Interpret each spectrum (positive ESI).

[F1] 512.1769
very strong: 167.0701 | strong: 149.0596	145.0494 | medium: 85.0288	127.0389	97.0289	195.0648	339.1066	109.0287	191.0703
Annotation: Ion C23H30NO12+, likely [M+NH4]+ of C23H26O12; structure open. RT = 4.7 min.
Peak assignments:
- 339.1066 = C16H19O8+ (C7H11NO4 lost)
- 195.0648 = C10H11O4+
- 191.0703 = C11H11O3+
- 167.0701 = C9H11O3+
- 149.0596 = C9H9O2+
- 145.0494 = C6H9O4+
- 127.0389 = C6H7O3+
- 109.0287 = C6H5O2+
- 97.0289 = C5H5O2+
- 85.0288 = C4H5O2+

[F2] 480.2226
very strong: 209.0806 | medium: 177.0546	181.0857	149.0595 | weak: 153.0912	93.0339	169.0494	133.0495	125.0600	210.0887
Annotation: Ion C24H34NO9+, likely [M+NH4]+ of C24H30O9; structure open. RT = 4.0 min.
Peak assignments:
- 209.0806 = C11H13O4+
- 181.0857 = C10H13O3+
- 177.0546 = C10H9O3+
- 169.0494 = C8H9O4+
- 153.0912 = C9H13O2+
- 149.0595 = C9H9O2+
- 93.0339 = C6H5O+

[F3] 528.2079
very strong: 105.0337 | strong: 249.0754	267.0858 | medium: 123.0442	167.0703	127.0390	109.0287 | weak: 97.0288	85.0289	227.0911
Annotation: Ion C24H34NO12+, likely [M+NH4]+ of C24H30O12; structure open. RT = 4.6 min.
Peak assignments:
- 267.0858 = C13H15O6+
- 249.0754 = C13H13O5+
- 227.0911 = C11H15O5+
- 167.0703 = C9H11O3+
- 127.0390 = C6H7O3+
- 123.0442 = C7H7O2+
- 109.0287 = C6H5O2+
- 105.0337 = C7H5O+
- 97.0288 = C5H5O2+
- 85.0289 = C4H5O2+

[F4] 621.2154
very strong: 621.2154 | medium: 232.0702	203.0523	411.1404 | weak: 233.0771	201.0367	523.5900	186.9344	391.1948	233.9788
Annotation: Ion C28H38NaO14+, likely [M+Na]+ of C28H38O14; structure open. RT = 4.2 min.
Peak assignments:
- 621.2154 = C28H38NaO14+ precursor
- 411.1404 = C21H24NaO7+
- 232.0702 = C11H13NaO4+•
- 203.0523 = C6H12NaO6+
- 201.0367 = C6H10NaO6+
Possible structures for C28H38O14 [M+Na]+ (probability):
- 49% COc1cc(C(OC2OC(CO)C(O)C(O)C2O)C(CO)Oc2c(OC)cc(C=CCO)cc2OC)cc(OC)c1O
- 10% COc1cc(C(O)C(COC2OC(CO)C(O)C(O)C2O)Oc2c(OC)cc(CC=CO)cc2OC)cc(OC)c1O
- 4% COc1cc(C(O)C(COC2C(O)OC(CO)C(O)C2O)Oc2c(OC)cc(C=CCO)cc2OC)cc(OC)c1O
- 37% other

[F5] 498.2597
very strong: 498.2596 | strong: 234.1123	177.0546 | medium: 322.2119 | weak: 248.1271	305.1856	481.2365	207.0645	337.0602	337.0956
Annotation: Di-feruloyl-spermidine, COc1cc(C=CC(=O)NCCCCNCCCNC(=O)C=Cc2ccc(O)c(OC)c2)ccc1O or a close isomer (C27H35N3O6, [M+H]+). Class: Phenols. RT = 4.2 min.
Peak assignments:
- 498.2596 = C27H36N3O6+ precursor
- 322.2119 = C17H28N3O3+ (C10H8O3 lost)
- 305.1856 = C17H25N2O3+ (C10H11NO3 lost)
- 248.1271 = C14H18NO3+
- 234.1123 = C13H16NO3+
- 207.0645 = C11H11O4+
- 177.0546 = C10H9O3+
Possible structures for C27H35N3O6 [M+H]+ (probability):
- 41% Di-feruloyl-spermidine, COc1cc(C=CC(=O)NCCCCNCCCNC(=O)C=Cc2ccc(O)c(OC)c2)ccc1O
- 14% COc1cc(C=CC(=O)NCCCN(CCCCN)C(=O)C=Cc2ccc(O)c(OC)c2)ccc1O
- 10% COc1cc(C=CC(=O)NCCCCN(CCCN)C(=O)C=Cc2ccc(O)c(OC)c2)ccc1O
- 35% other

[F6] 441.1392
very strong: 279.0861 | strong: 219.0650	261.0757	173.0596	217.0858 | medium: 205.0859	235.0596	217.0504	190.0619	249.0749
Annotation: Composition C20H25O11+; not identified further. RT = 4.4 min.
Peak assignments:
- 279.0861 = C14H15O6+ (C6H10O5 lost)
- 261.0757 = C14H13O5+ (C6H12O6 lost)
- 249.0749 = C13H13O5+ (C7H12O6 lost)
- 235.0596 = C12H11O5+
- 219.0650 = C12H11O4+
- 217.0858 = C13H13O3+
- 217.0504 = C12H9O4+
- 205.0859 = C12H13O3+
- 190.0619 = C11H10O3+•
- 173.0596 = C11H9O2+

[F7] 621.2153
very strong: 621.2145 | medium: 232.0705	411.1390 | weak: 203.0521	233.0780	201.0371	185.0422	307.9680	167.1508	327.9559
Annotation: Ion C28H38NaO14+, likely [M+Na]+ of C28H38O14; structure open. RT = 4.3 min.
Peak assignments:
- 621.2145 = C28H38NaO14+ precursor
- 233.0780 = C11H14NaO4+
- 232.0705 = C11H13NaO4+•
- 203.0521 = C6H12NaO6+
- 201.0371 = C6H10NaO6+
- 185.0422 = C6H10NaO5+
Possible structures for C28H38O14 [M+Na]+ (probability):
- 49% COc1cc(C(OC2OC(CO)C(O)C(O)C2O)C(CO)Oc2c(OC)cc(C=CCO)cc2OC)cc(OC)c1O
- 10% COc1cc(C(O)C(COC2OC(CO)C(O)C(O)C2O)Oc2c(OC)cc(CC=CO)cc2OC)cc(OC)c1O
- 4% COc1cc(C(O)C(COC2C(O)OC(CO)C(O)C2O)Oc2c(OC)cc(C=CCO)cc2OC)cc(OC)c1O
- 37% other

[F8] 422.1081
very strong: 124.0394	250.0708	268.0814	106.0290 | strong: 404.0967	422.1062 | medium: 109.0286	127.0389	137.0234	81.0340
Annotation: Composition C19H20NO10+; not identified further. RT = 4.1 min.
Peak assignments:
- 422.1062 = C19H20NO10+ precursor
- 404.0967 = C19H18NO9+ (H2O lost)
- 268.0814 = C12H14NO6+ (C7H6O4 lost)
- 250.0708 = C12H12NO5+ (C7H8O5 lost)
- 137.0234 = C7H5O3+
- 127.0389 = C6H7O3+
- 124.0394 = C6H6NO2+
- 109.0286 = C6H5O2+
- 106.0290 = C6H4NO+
- 81.0340 = C5H5O+

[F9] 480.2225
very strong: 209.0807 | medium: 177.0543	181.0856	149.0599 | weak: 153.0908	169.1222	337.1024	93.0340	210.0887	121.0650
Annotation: Ion C24H34NO9+, likely [M+NH4]+ of C24H30O9; structure open. RT = 4.0 min.
Peak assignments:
- 209.0807 = C11H13O4+
- 181.0856 = C10H13O3+
- 177.0543 = C10H9O3+
- 169.1222 = C10H17O2+
- 153.0908 = C9H13O2+
- 149.0599 = C9H9O2+

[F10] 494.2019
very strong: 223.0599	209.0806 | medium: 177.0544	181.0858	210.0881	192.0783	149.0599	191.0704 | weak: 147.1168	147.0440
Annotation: Ion C24H32NO10+, likely [M+NH4]+ of C24H28O10; structure open. RT = 4.1 min.
Peak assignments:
- 223.0599 = C11H11O5+
- 210.0881 = C11H14O4+•
- 209.0806 = C11H13O4+
- 192.0783 = C11H12O3+•
- 191.0704 = C11H11O3+
- 181.0858 = C10H13O3+
- 177.0544 = C10H9O3+
- 149.0599 = C9H9O2+
- 147.1168 = C11H15+
- 147.0440 = C9H7O2+
Possible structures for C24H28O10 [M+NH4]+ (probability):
- 8% COc1cc(C(=O)C(COC(C)=O)Oc2c(OC)cc(C)cc2OC)cc(OC)c1OC(C)=O
- 4% COc1cc(C(OC(C)=O)C(C)Oc2c(OC)cc(C=CC(=O)O)cc2OC)cc(OC)c1O (in silico)
- 88% other

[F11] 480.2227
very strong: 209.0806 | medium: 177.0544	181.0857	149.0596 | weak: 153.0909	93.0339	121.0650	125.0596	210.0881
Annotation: Ion C24H34NO9+, likely [M+NH4]+ of C24H30O9; structure open. RT = 4.2 min.
Peak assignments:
- 209.0806 = C11H13O4+
- 181.0857 = C10H13O3+
- 177.0544 = C10H9O3+
- 153.0909 = C9H13O2+
- 149.0596 = C9H9O2+
- 93.0339 = C6H5O+

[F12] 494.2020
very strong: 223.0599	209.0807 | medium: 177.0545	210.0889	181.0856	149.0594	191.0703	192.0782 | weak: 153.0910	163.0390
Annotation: Ion C24H32NO10+, likely [M+NH4]+ of C24H28O10; structure open. RT = 4.1 min.
Peak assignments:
- 223.0599 = C11H11O5+
- 210.0889 = C11H14O4+•
- 209.0807 = C11H13O4+
- 192.0782 = C11H12O3+•
- 191.0703 = C11H11O3+
- 181.0856 = C10H13O3+
- 177.0545 = C10H9O3+
- 163.0390 = C9H7O3+
- 153.0910 = C9H13O2+
- 149.0594 = C9H9O2+
Possible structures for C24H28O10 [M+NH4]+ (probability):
- 8% COc1cc(C(=O)C(COC(C)=O)Oc2c(OC)cc(C)cc2OC)cc(OC)c1OC(C)=O
- 4% COc1cc(C(OC(C)=O)C(C)Oc2c(OC)cc(C=CC(=O)O)cc2OC)cc(OC)c1O (in silico)
- 88% other

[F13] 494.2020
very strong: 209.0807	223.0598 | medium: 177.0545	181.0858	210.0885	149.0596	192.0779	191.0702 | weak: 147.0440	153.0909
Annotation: Ion C24H32NO10+, likely [M+NH4]+ of C24H28O10; structure open. RT = 4.2 min.
Peak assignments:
- 223.0598 = C11H11O5+
- 210.0885 = C11H14O4+•
- 209.0807 = C11H13O4+
- 192.0779 = C11H12O3+•
- 191.0702 = C11H11O3+
- 181.0858 = C10H13O3+
- 177.0545 = C10H9O3+
- 153.0909 = C9H13O2+
- 149.0596 = C9H9O2+
- 147.0440 = C9H7O2+
Possible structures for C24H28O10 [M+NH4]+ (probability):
- 8% COc1cc(C(=O)C(COC(C)=O)Oc2c(OC)cc(C)cc2OC)cc(OC)c1OC(C)=O
- 4% COc1cc(C(OC(C)=O)C(C)Oc2c(OC)cc(C=CC(=O)O)cc2OC)cc(OC)c1O (in silico)
- 88% other

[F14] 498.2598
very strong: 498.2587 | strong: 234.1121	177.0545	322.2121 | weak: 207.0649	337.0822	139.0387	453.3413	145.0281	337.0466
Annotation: Di-feruloyl-spermidine, COc1cc(C=CC(=O)NCCCCNCCCNC(=O)C=Cc2ccc(O)c(OC)c2)ccc1O or a close isomer (C27H35N3O6, [M+H]+). Class: Phenols. RT = 4.3 min.
Peak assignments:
- 498.2587 = C27H36N3O6+ precursor
- 322.2121 = C17H28N3O3+ (C10H8O3 lost)
- 234.1121 = C13H16NO3+
- 207.0649 = C11H11O4+
- 177.0545 = C10H9O3+
- 145.0281 = C9H5O2+
- 139.0387 = C7H7O3+
Possible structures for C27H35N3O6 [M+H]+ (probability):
- 40% Di-feruloyl-spermidine, COc1cc(C=CC(=O)NCCCCNCCCNC(=O)C=Cc2ccc(O)c(OC)c2)ccc1O
- 14% COc1cc(C=CC(=O)NCCCN(CCCCN)C(=O)C=Cc2ccc(O)c(OC)c2)ccc1O
- 10% COc1cc(C=CC(=O)NCCCCN(CCCN)C(=O)C=Cc2ccc(O)c(OC)c2)ccc1O
- 36% other

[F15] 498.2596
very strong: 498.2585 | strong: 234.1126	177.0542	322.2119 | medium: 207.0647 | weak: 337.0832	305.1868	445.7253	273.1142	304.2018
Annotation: Di-feruloyl-spermidine, COc1cc(C=CC(=O)NCCCCNCCCNC(=O)C=Cc2ccc(O)c(OC)c2)ccc1O or a close isomer (C27H35N3O6, [M+H]+). Class: Phenols. RT = 4.3 min.
Peak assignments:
- 498.2585 = C27H36N3O6+ precursor
- 322.2119 = C17H28N3O3+ (C10H8O3 lost)
- 305.1868 = C17H25N2O3+ (C10H11NO3 lost)
- 304.2018 = C17H26N3O2+ (C10H10O4 lost)
- 273.1142 = C19H15NO+•
- 234.1126 = C13H16NO3+
- 207.0647 = C11H11O4+
- 177.0542 = C10H9O3+
Possible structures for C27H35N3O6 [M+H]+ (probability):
- 40% Di-feruloyl-spermidine, COc1cc(C=CC(=O)NCCCCNCCCNC(=O)C=Cc2ccc(O)c(OC)c2)ccc1O
- 14% COc1cc(C=CC(=O)NCCCN(CCCCN)C(=O)C=Cc2ccc(O)c(OC)c2)ccc1O
- 10% COc1cc(C=CC(=O)NCCCCN(CCCN)C(=O)C=Cc2ccc(O)c(OC)c2)ccc1O
- 36% other

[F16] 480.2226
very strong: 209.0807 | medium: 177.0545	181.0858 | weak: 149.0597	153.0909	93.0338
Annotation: Ion C24H34NO9+, likely [M+NH4]+ of C24H30O9; structure open. RT = 4.2 min.
Peak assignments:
- 209.0807 = C11H13O4+
- 181.0858 = C10H13O3+
- 177.0545 = C10H9O3+
- 153.0909 = C9H13O2+
- 149.0597 = C9H9O2+

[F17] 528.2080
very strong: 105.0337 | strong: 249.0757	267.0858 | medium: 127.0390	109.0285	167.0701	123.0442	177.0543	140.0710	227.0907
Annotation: Ion C24H34NO12+, likely [M+NH4]+ of C24H30O12; structure open. RT = 4.7 min.
Peak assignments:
- 267.0858 = C13H15O6+
- 249.0757 = C13H13O5+
- 227.0907 = C11H15O5+
- 177.0543 = C10H9O3+
- 167.0701 = C9H11O3+
- 127.0390 = C6H7O3+
- 123.0442 = C7H7O2+
- 109.0285 = C6H5O2+
- 105.0337 = C7H5O+

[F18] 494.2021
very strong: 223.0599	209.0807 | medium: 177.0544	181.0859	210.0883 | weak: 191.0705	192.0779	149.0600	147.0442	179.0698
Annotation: Ion C24H32NO10+, likely [M+NH4]+ of C24H28O10; structure open. RT = 4.3 min.
Peak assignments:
- 223.0599 = C11H11O5+
- 210.0883 = C11H14O4+•
- 209.0807 = C11H13O4+
- 191.0705 = C11H11O3+
- 181.0859 = C10H13O3+
- 179.0698 = C10H11O3+
- 177.0544 = C10H9O3+
- 149.0600 = C9H9O2+
- 147.0442 = C9H7O2+
Possible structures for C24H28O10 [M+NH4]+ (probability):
- 8% COc1cc(C(=O)C(COC(C)=O)Oc2c(OC)cc(C)cc2OC)cc(OC)c1OC(C)=O
- 4% COc1cc(C(OC(C)=O)C(C)Oc2c(OC)cc(C=CC(=O)O)cc2OC)cc(OC)c1O (in silico)
- 88% other

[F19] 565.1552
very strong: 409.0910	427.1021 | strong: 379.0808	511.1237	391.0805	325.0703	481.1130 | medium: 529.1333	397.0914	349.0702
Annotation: Neutral formula C26H28O14 ([M+H]+); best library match Isoschaftoside, SMILES o1c(-c2ccc(O)cc2)cc(=O)c2c(O)c(C3OCC(O)C(O)C3O)c(O)c(C3OC(CO)C(O)C(O)C3O)c12. The spectrum does not separate it from Schaftoside (O=c1cc(-c2ccc(O)cc2)oc2c(C3OCC(O)C(O)C3O)c(O)c(C3OC(CO)C(O)C(O)C3O)c(O)c12). RT = 4.0 min.
Peak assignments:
- 529.1333 = C26H25O12+ (2 H2O lost)
- 511.1237 = C26H23O11+ (3 H2O lost)
- 481.1130 = C25H21O10+ (CH8O4 lost)
- 427.1021 = C22H19O9+ (C4H10O5 lost)
- 397.0914 = C21H17O8+ (C5H12O6 lost)
- 325.0703 = C18H13O6+

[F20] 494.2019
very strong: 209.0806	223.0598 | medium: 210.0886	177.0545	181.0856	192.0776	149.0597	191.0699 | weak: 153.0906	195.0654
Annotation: Ion C24H32NO10+, likely [M+NH4]+ of C24H28O10; structure open. RT = 4.0 min.
Peak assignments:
- 223.0598 = C11H11O5+
- 210.0886 = C11H14O4+•
- 209.0806 = C11H13O4+
- 195.0654 = C10H11O4+
- 192.0776 = C11H12O3+•
- 191.0699 = C11H11O3+
- 181.0856 = C10H13O3+
- 177.0545 = C10H9O3+
- 153.0906 = C9H13O2+
- 149.0597 = C9H9O2+
Possible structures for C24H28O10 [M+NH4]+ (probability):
- 8% COc1cc(C(=O)C(COC(C)=O)Oc2c(OC)cc(C)cc2OC)cc(OC)c1OC(C)=O
- 4% COc1cc(C(OC(C)=O)C(C)Oc2c(OC)cc(C=CC(=O)O)cc2OC)cc(OC)c1O (in silico)
- 88% other

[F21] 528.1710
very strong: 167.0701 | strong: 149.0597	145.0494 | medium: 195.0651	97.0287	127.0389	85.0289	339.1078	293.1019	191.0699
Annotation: Composition C23H30NO13+; not identified further. RT = 4.4 min.
Peak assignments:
- 339.1078 = C16H19O8+ (C7H11NO5 lost)
- 293.1019 = C15H17O6+
- 195.0651 = C10H11O4+
- 191.0699 = C11H11O3+
- 167.0701 = C9H11O3+
- 149.0597 = C9H9O2+
- 145.0494 = C6H9O4+
- 127.0389 = C6H7O3+
- 97.0287 = C5H5O2+
- 85.0289 = C4H5O2+

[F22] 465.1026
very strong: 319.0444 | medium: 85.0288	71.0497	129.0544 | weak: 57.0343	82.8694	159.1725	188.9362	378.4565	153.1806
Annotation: Myricitrin, C21H20O12, [M+H]+, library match (level 2). SMILES CC1OC(Oc2c(-c3cc(O)c(O)c(O)c3)oc3cc(O)cc(O)c3c2=O)C(O)C(O)C1O No standard was run, so an isomer is possible. RT = 4.1 min.
Peak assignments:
- 319.0444 = C15H11O8+ (C6H10O4 lost)
- 129.0544 = C6H9O3+
- 85.0288 = C4H5O2+
- 71.0497 = C4H7O+
- 57.0343 = C3H5O+

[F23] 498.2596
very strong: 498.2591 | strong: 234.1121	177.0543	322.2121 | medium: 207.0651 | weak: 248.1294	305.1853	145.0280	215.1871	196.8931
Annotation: Formula C27H35N3O6, ion [M+H]+. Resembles Di-feruloyl-spermidine (COc1cc(C=CC(=O)NCCCCNCCCNC(=O)C=Cc2ccc(O)c(OC)c2)ccc1O) but not peak for peak; possibly an isomer. Belongs to Benzenoids > Phenols. RT = 4.3 min.
Peak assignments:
- 498.2591 = C27H36N3O6+ precursor
- 322.2121 = C17H28N3O3+ (C10H8O3 lost)
- 305.1853 = C17H25N2O3+ (C10H11NO3 lost)
- 234.1121 = C13H16NO3+
- 177.0543 = C10H9O3+
- 145.0280 = C9H5O2+

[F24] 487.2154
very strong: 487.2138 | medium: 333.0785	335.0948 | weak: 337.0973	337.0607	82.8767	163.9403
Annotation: Composition C21H36NaO11+; not identified further. Class: Fatty Acyls. RT = 4.7 min.
Peak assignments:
- 487.2138 = C21H36NaO11+ precursor
- 335.0948 = C11H20NaO10+ (C10H16O lost)
- 333.0785 = C11H18NaO10+ (C10H18O lost)
Possible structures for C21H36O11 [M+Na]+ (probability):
- 17% C=CC(C)(CCC=C(C)CO)OC1OC(COC2OCC(O)C(O)C2O)C(O)C(O)C1O
- 6% C=CC(C)(CCC=C(C)CO)OC1OC(COC2OCC(O)(CO)C2O)C(O)C(O)C1O
- 77% other

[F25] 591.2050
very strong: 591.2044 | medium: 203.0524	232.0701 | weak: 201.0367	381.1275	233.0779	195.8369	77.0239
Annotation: Ion C27H36NaO13+, likely [M+Na]+ of C27H36O13; structure open. RT = 4.3 min.
Peak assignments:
- 591.2044 = C27H36NaO13+ precursor
- 233.0779 = C11H14NaO4+
- 232.0701 = C11H13NaO4+•
- 203.0524 = C6H12NaO6+
- 201.0367 = C6H10NaO6+
- 77.0239 = C2H5O3+
Possible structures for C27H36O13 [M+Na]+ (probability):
- 46% Guaiacylglycerol beta-sinapyl ether 7-O-glucoside, COc1cc(C(OC2OC(CO)C(O)C(O)C2O)C(CO)Oc2c(OC)cc(C=CCO)cc2OC)ccc1O
- 13% COc1cc(C=CCO)ccc1OC(CO)C(OC1OC(CO)C(O)C(O)C1O)c1cc(OC)c(O)c(OC)c1
- 6% Citrusin B, COc1cc(C(O)C(CO)Oc2c(OC)cc(C=CCO)cc2OC)ccc1OC1OC(CO)C(O)C(O)C1O
- 35% other

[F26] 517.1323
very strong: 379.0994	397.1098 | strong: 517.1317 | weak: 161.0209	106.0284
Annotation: Ion C23H26NaO12+, likely [M+Na]+ of C23H26O12; structure open. RT = 4.7 min.
Peak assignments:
- 517.1317 = C23H26NaO12+ precursor
- 397.1098 = C16H22NaO10+ (C7H4O2 lost)
- 379.0994 = C16H20NaO9+ (C7H6O3 lost)

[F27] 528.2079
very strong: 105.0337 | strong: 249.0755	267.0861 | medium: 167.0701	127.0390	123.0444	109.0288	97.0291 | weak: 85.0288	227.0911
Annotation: Ion C24H34NO12+, likely [M+NH4]+ of C24H30O12; structure open. RT = 4.7 min.
Peak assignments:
- 267.0861 = C13H15O6+
- 249.0755 = C13H13O5+
- 227.0911 = C11H15O5+
- 167.0701 = C9H11O3+
- 127.0390 = C6H7O3+
- 123.0444 = C7H7O2+
- 109.0288 = C6H5O2+
- 105.0337 = C7H5O+
- 97.0291 = C5H5O2+
- 85.0288 = C4H5O2+

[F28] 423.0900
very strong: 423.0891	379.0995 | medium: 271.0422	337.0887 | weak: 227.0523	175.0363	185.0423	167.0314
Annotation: Ion C17H20NaO11+, likely [M+Na]+ of C17H20O11; structure open. Class: Organooxygen compounds. RT = 4.7 min.
Peak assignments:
- 423.0891 = C17H20NaO11+ precursor
- 379.0995 = C16H20NaO9+ (CO2 lost)
- 337.0887 = C14H18NaO8+ (C3H2O3 lost)
- 271.0422 = C9H12NaO8+ (C8H8O3 lost)
- 227.0523 = C8H12NaO6+ (C9H8O5 lost)
- 185.0423 = C6H10NaO5+
- 175.0363 = C8H8NaO3+
Possible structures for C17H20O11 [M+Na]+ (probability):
- 21% COC(=O)c1ccccc1OC1OC(COC(=O)CC(=O)O)C(O)C(O)C1O (in silico)
- 79% other

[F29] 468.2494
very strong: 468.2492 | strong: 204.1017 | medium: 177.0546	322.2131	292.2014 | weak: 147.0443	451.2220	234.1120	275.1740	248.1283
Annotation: Composition C26H34N3O5+; not identified further. RT = 4.4 min.
Peak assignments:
- 468.2492 = C26H34N3O5+ precursor
- 451.2220 = C26H31N2O5+ (NH3 lost)
- 322.2131 = C17H28N3O3+ (C9H6O2 lost)
- 292.2014 = C16H26N3O2+ (C10H8O3 lost)
- 248.1283 = C14H18NO3+
- 234.1120 = C13H16NO3+
- 204.1017 = C12H14NO2+
- 177.0546 = C10H9O3+
- 147.0443 = C9H7O2+

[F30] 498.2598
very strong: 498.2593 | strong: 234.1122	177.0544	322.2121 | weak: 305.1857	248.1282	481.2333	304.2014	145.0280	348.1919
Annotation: Putatively Di-feruloyl-spermidine (C27H35N3O6, [M+H]+): COc1cc(C=CC(=O)NCCCCNCCCNC(=O)C=Cc2ccc(O)c(OC)c2)ccc1O. RT = 4.4 min.
Peak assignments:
- 498.2593 = C27H36N3O6+ precursor
- 322.2121 = C17H28N3O3+ (C10H8O3 lost)
- 305.1857 = C17H25N2O3+ (C10H11NO3 lost)
- 234.1122 = C13H16NO3+ (piece *CCCNC(=O)C=Cc1ccc(O)c(OC)c1)
- 177.0544 = C10H9O3+ feruloyl acylium
- 145.0280 = C9H5O2+

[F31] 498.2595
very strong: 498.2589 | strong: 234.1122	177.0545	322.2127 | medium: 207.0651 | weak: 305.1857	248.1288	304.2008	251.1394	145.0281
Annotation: [M+H]+ of C27H35N3O6. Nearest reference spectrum Di-feruloyl-spermidine, COc1cc(C=CC(=O)NCCCCNCCCNC(=O)C=Cc2ccc(O)c(OC)c2)ccc1O; the fit is partial, so an isomer is as likely. RT = 4.3 min.
Peak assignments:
- 498.2589 = C27H36N3O6+ precursor
- 322.2127 = C17H28N3O3+ (C10H8O3 lost)
- 305.1857 = C17H25N2O3+ (C10H11NO3 lost)
- 234.1122 = C13H16NO3+
- 177.0545 = C10H9O3+
- 145.0281 = C9H5O2+

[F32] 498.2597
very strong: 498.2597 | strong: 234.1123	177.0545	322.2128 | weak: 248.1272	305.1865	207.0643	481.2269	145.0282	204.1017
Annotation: [M+H]+ of C27H35N3O6. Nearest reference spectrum Di-feruloyl-spermidine, COc1cc(C=CC(=O)NCCCCNCCCNC(=O)C=Cc2ccc(O)c(OC)c2)ccc1O; the fit is partial, so an isomer is as likely. (Benzenoids > Phenols). RT = 4.2 min.
Peak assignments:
- 498.2597 = C27H36N3O6+ precursor
- 322.2128 = C17H28N3O3+ (C10H8O3 lost)
- 305.1865 = C17H25N2O3+ (C10H11NO3 lost)
- 234.1123 = C13H16NO3+
- 177.0545 = C10H9O3+
- 145.0282 = C9H5O2+

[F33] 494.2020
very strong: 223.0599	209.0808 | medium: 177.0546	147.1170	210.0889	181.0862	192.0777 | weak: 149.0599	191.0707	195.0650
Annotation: Ion C24H32NO10+, likely [M+NH4]+ of C24H28O10; structure open. RT = 4.1 min.
Peak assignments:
- 223.0599 = C11H11O5+
- 210.0889 = C11H14O4+•
- 209.0808 = C11H13O4+
- 195.0650 = C10H11O4+
- 192.0777 = C11H12O3+•
- 191.0707 = C11H11O3+
- 181.0862 = C10H13O3+
- 177.0546 = C10H9O3+
- 149.0599 = C9H9O2+
- 147.1170 = C11H15+
Possible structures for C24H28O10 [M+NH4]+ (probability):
- 8% COc1cc(C(=O)C(COC(C)=O)Oc2c(OC)cc(C)cc2OC)cc(OC)c1OC(C)=O
- 4% COc1cc(C(OC(C)=O)C(C)Oc2c(OC)cc(C=CC(=O)O)cc2OC)cc(OC)c1O (in silico)
- 88% other

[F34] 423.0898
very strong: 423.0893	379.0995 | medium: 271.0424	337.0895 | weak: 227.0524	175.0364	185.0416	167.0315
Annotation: Ion C17H20NaO11+, likely [M+Na]+ of C17H20O11; structure open. Class: Organooxygen compounds. RT = 4.7 min.
Peak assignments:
- 423.0893 = C17H20NaO11+ precursor
- 379.0995 = C16H20NaO9+ (CO2 lost)
- 337.0895 = C14H18NaO8+ (C3H2O3 lost)
- 271.0424 = C9H12NaO8+ (C8H8O3 lost)
- 227.0524 = C8H12NaO6+ (C9H8O5 lost)
- 175.0364 = C8H8NaO3+
Possible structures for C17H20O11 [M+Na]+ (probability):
- 21% COC(=O)c1ccccc1OC1OC(COC(=O)CC(=O)O)C(O)C(O)C1O (in silico)
- 79% other

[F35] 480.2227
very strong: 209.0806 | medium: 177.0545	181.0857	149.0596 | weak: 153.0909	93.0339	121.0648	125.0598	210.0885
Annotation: Ion C24H34NO9+, likely [M+NH4]+ of C24H30O9; structure open. RT = 4.1 min.
Peak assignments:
- 209.0806 = C11H13O4+
- 181.0857 = C10H13O3+
- 177.0545 = C10H9O3+
- 153.0909 = C9H13O2+
- 149.0596 = C9H9O2+
- 93.0339 = C6H5O+

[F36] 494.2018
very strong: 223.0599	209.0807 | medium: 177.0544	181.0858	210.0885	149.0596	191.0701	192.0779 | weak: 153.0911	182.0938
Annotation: Ion C24H32NO10+, likely [M+NH4]+ of C24H28O10; structure open. RT = 4.2 min.
Peak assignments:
- 223.0599 = C11H11O5+
- 210.0885 = C11H14O4+•
- 209.0807 = C11H13O4+
- 192.0779 = C11H12O3+•
- 191.0701 = C11H11O3+
- 181.0858 = C10H13O3+
- 177.0544 = C10H9O3+
- 153.0911 = C9H13O2+
- 149.0596 = C9H9O2+
Possible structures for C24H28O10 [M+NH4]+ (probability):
- 8% COc1cc(C(=O)C(COC(C)=O)Oc2c(OC)cc(C)cc2OC)cc(OC)c1OC(C)=O
- 4% COc1cc(C(OC(C)=O)C(C)Oc2c(OC)cc(C=CC(=O)O)cc2OC)cc(OC)c1O (in silico)
- 88% other

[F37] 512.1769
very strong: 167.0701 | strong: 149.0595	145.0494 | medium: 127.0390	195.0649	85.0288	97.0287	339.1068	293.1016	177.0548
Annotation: Ion C23H30NO12+, likely [M+NH4]+ of C23H26O12; structure open. RT = 4.7 min.
Peak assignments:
- 339.1068 = C16H19O8+ (C7H11NO4 lost)
- 293.1016 = C15H17O6+
- 195.0649 = C10H11O4+
- 177.0548 = C10H9O3+
- 167.0701 = C9H11O3+
- 149.0595 = C9H9O2+
- 145.0494 = C6H9O4+
- 127.0390 = C6H7O3+
- 97.0287 = C5H5O2+
- 85.0288 = C4H5O2+

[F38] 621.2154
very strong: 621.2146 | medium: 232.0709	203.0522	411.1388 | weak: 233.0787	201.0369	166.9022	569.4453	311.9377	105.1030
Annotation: Ion C28H38NaO14+, likely [M+Na]+ of C28H38O14; structure open. RT = 4.2 min.
Peak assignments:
- 621.2146 = C28H38NaO14+ precursor
- 233.0787 = C11H14NaO4+
- 232.0709 = C11H13NaO4+•
- 203.0522 = C6H12NaO6+
- 201.0369 = C6H10NaO6+
Possible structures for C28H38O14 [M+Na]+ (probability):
- 49% COc1cc(C(OC2OC(CO)C(O)C(O)C2O)C(CO)Oc2c(OC)cc(C=CCO)cc2OC)cc(OC)c1O
- 10% COc1cc(C(O)C(COC2OC(CO)C(O)C(O)C2O)Oc2c(OC)cc(CC=CO)cc2OC)cc(OC)c1O
- 4% COc1cc(C(O)C(COC2C(O)OC(CO)C(O)C2O)Oc2c(OC)cc(C=CCO)cc2OC)cc(OC)c1O
- 37% other

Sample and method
Organism: Goeppertia zebrina
MS platform: Orbitrap Fusion
This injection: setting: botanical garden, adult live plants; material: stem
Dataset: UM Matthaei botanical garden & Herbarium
